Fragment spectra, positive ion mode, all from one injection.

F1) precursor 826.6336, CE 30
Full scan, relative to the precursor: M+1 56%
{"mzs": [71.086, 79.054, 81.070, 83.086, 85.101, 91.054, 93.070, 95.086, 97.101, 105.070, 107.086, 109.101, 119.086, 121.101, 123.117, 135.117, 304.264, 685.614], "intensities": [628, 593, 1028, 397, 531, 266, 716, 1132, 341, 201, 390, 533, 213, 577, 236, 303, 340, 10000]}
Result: Fragments are those of a phosphatidylethanolamine. Mass fits PE 42:3, C47H88NO8P, as [M+H]+. Elutes at 7.3 min.
Peak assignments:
  71.086 C5H11+
  79.054 C6H7+
  81.070 C6H9+
  85.101 C6H13+
  93.070 C7H9+
  95.086 C7H11+
  109.101 C8H13+
  121.101 C9H13+
  685.614 C45H81O4+

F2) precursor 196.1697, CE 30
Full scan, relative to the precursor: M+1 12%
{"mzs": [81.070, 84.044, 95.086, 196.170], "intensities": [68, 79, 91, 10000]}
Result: The ion is C12H22NO+. Elutes at 7.3 min.
Peak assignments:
  81.070 C6H9+
  84.044 C4H6NO+
  95.086 C7H11+
  196.170 C12H22NO+ precursor

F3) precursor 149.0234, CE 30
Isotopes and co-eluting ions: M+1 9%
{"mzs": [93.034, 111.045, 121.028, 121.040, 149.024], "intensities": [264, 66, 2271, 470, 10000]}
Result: The ion is C8H5O3+. Elutes at 7.3 min.
Peak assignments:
  93.034 C6H5O+ (loss of C2O2)
  121.028 C7H5O2+ (loss of CO)
  149.024 C8H5O3+ precursor

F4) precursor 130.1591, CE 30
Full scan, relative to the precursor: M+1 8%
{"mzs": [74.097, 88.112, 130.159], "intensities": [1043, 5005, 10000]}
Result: The ion is C8H20N+. Class: Organonitrogen compounds. Elutes at 7.3 min.
Peak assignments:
  74.097 C4H12N+ (loss of C4H8)
  88.112 C5H14N+ (loss of C3H6)
  130.159 C8H20N+ precursor

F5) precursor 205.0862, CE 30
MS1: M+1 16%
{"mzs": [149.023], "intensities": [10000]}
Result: The ion is C12H13O3+. Elutes at 7.3 min.
Peak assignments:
  149.023 C8H5O3+ (loss of C4H8)

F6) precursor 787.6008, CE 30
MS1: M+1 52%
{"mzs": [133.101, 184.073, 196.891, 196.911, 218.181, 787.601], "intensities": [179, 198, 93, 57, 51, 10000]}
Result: No confident match or formula. Elutes at 7.3 min.

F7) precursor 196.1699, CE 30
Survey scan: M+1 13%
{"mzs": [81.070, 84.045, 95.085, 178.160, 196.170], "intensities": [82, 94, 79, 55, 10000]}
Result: The ion is C12H22NO+. Elutes at 7.3 min.
Peak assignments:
  81.070 C6H9+
  84.045 C4H6NO+
  95.085 C7H11+
  178.160 C12H20N+ (loss of H2O)
  196.170 C12H22NO+ precursor

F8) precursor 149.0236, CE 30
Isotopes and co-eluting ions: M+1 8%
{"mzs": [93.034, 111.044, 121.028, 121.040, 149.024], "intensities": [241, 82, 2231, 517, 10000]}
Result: The ion is C8H5O3+. Elutes at 7.3 min.
Peak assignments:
  93.034 C6H5O+ (loss of C2O2)
  121.028 C7H5O2+ (loss of CO)
  149.024 C8H5O3+ precursor

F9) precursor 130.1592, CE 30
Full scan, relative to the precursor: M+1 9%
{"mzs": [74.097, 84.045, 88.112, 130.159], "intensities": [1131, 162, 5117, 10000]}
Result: The ion is C8H20N+. Class: Organonitrogen compounds. Elutes at 7.3 min.
Peak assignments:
  74.097 C4H12N+ (loss of C4H8)
  88.112 C5H14N+ (loss of C3H6)
  130.159 C8H20N+ precursor

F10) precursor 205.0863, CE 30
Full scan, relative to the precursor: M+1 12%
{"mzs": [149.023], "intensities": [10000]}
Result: The ion is C12H13O3+. Elutes at 7.4 min.
Peak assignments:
  149.023 C8H5O3+ (loss of C4H8)

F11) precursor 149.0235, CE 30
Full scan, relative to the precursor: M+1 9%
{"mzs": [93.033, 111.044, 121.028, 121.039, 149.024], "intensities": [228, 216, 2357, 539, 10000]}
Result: The ion is C8H5O3+. Elutes at 7.4 min.
Peak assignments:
  93.033 C6H5O+ (loss of C2O2)
  121.028 C7H5O2+ (loss of CO)
  149.024 C8H5O3+ precursor

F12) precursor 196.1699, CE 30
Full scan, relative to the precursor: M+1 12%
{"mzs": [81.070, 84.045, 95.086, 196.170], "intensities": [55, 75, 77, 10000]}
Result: The ion is C12H22NO+. Elutes at 7.4 min.
Peak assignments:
  81.070 C6H9+
  84.045 C4H6NO+
  95.086 C7H11+
  196.170 C12H22NO+ precursor

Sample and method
Sample origin: Arabidopsis thaliana
MS platform: Thermo Q Exactive HF hybrid Orbitrap
Material: plant tissue
Method: lipidomics, CSH C18, positive mode
Study: Arabidopsis Nit1 knockout metabolomics
